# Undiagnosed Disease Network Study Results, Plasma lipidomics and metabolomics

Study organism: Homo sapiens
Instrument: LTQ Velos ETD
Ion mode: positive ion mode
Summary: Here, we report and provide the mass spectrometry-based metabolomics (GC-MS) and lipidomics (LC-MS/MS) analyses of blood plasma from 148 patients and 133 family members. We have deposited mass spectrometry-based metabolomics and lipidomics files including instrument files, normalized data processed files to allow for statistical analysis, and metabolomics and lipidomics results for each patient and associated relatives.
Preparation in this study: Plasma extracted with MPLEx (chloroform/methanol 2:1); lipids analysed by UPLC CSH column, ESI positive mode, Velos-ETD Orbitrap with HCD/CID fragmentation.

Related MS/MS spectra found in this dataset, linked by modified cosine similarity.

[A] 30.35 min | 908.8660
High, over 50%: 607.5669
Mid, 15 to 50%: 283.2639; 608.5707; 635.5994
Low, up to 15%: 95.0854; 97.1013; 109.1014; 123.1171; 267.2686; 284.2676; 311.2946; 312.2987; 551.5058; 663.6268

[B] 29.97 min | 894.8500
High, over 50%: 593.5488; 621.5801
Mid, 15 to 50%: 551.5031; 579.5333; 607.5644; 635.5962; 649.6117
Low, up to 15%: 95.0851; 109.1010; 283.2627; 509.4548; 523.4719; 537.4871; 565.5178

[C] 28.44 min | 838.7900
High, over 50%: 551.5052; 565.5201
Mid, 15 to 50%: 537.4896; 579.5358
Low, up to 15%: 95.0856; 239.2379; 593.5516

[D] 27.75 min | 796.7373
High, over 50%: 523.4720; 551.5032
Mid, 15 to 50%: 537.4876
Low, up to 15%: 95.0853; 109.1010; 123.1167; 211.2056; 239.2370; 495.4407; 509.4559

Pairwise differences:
C - D: 42.0527 (+C3H6)
B - C: 56.0600 (+C4H8)
A - B: 14.0160 (+CH2)

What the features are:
C: Lipid: TG 49:0 (C52H100O6, [M+NH4]+).
D: Level 3: TG 46:0 | C49H94O6 | [M+NH4]+.
B: Level 3: TG 53:0 | C56H108O6 | [M+NH4]+.
A: [M+NH4]+ of TG 54:0, C57H110O6 (rule-based lipid annotation).
